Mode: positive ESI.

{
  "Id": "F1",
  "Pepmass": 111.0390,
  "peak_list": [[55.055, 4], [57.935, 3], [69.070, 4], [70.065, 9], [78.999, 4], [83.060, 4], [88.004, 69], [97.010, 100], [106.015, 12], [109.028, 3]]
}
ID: No annotation. Observed at 12.3 min.

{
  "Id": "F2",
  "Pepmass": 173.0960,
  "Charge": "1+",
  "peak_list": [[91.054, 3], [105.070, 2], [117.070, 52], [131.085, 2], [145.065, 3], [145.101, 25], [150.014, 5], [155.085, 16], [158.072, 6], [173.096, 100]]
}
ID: Composition C12H13O+; not identified further. Possibly formed in the source. Observed at 12.3 min.
Annotated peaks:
  m/z 173.096 precursor
  m/z 158.072 C11H10O+•
  m/z 155.085 C12H11+ loss of H2O
  m/z 145.101 C11H13+ loss of CO
  m/z 145.065 C10H9O+ loss of C2H4
  m/z 131.085 C10H11+ loss of C2H2O
  m/z 117.070 C9H9+ loss of C3H4O
  m/z 105.070 C8H9+ loss of C4H4O
  m/z 91.054 C7H7+ loss of C5H6O

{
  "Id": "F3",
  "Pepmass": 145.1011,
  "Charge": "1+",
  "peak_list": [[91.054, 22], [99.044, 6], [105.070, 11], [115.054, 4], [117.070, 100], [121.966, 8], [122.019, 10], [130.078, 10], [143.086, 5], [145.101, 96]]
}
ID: Composition C11H13+; not identified further. Observed at 12.3 min.
Annotated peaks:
  m/z 145.101 precursor
  m/z 117.070 C9H9+ loss of C2H4
  m/z 115.054 C9H7+ loss of C2H6
  m/z 105.070 C8H9+ loss of C3H4
  m/z 91.054 C7H7+ loss of C4H6

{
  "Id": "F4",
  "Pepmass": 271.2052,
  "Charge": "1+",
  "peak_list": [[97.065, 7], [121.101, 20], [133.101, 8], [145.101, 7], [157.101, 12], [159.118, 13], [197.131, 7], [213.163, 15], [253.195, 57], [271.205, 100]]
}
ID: Composition C19H27O+; not identified further. Likely class: Steroids and steroid derivatives. Observed at 12.2 min.
Annotated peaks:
  m/z 271.205 precursor
  m/z 253.195 C19H25+ loss of H2O
  m/z 213.163 C16H21+ loss of C3H6O
  m/z 159.118 C12H15+ loss of C7H12O
  m/z 157.101 C12H13+ loss of C7H14O
  m/z 145.101 C11H13+ loss of C8H14O
  m/z 133.101 C10H13+ loss of C9H14O
  m/z 121.101 C9H13+ loss of C10H14O
  m/z 97.065 C6H9O+ loss of C13H18

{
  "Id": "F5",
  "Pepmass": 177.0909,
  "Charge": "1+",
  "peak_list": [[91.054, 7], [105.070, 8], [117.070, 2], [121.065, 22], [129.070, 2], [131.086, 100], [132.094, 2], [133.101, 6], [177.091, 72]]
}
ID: Composition C11H13O2+; not identified further. Observed at 12.3 min.
Annotated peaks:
  m/z 177.091 precursor
  m/z 133.101 C10H13+ loss of CO2
  m/z 131.086 C10H11+ loss of CH2O2
  m/z 121.065 C8H9O+ loss of C3H4O
  m/z 105.070 C8H9+ loss of C3H4O2
  m/z 91.054 C7H7+ loss of C4H6O2

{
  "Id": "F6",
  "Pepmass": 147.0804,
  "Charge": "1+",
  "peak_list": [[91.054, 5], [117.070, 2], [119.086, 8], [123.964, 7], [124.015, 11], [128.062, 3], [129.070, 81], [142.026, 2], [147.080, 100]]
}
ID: Composition C10H11O+; not identified further. Observed at 12.2 min.
Ranked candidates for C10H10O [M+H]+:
  2-Tetralone, O=C1CCc2ccccc2C1: 15%
  not listed: 85%
Annotated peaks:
  m/z 147.080 precursor
  m/z 129.070 C10H9+ loss of H2O
  m/z 119.086 C9H11+ loss of CO
  m/z 91.054 C7H7+ loss of C3H4O

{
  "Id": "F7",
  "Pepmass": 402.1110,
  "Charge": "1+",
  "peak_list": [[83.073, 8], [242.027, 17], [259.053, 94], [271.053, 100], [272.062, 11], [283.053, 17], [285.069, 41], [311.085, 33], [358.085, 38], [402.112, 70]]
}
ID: C19H20N3O5S+ fits the precursor and fragments; [M+H]+ of C19H19N3O5S. Structure not assigned. Observed at 12.3 min.
Annotated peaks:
  m/z 402.112 precursor
  m/z 358.085 C17H16N3O4S+ loss of C2H4O
  m/z 311.085 C17H15N2O2S+ loss of C2H5NO3
  m/z 285.069 C15H13N2O2S+ loss of C4H7NO3
  m/z 283.053 C15H11N2O2S+ loss of C4H9NO3
  m/z 272.062 C14H12N2O2S+•
  m/z 271.053 C14H11N2O2S+ loss of C5H9NO3
  m/z 259.053 C13H11N2O2S+ loss of C6H9NO3
  m/z 242.027 C13H8NO2S+ loss of C6H12N2O3

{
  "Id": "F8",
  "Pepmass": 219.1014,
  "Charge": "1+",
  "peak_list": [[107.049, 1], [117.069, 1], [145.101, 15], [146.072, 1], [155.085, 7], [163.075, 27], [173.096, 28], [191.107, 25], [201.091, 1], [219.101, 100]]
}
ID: Composition C13H15O3+; not identified further. Likely class: Phenylpropanoic acids. Observed at 12.3 min.
Annotated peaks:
  m/z 219.101 precursor
  m/z 191.107 C12H15O2+ loss of CO
  m/z 173.096 C12H13O+ loss of CH2O2
  m/z 163.075 C10H11O2+ loss of C3H4O
  m/z 155.085 C12H11+ loss of CH2O2 + H2O
  m/z 145.101 C11H13+ loss of C2H2O3

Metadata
Sample origin: Homo sapiens
Material: plasma
Method: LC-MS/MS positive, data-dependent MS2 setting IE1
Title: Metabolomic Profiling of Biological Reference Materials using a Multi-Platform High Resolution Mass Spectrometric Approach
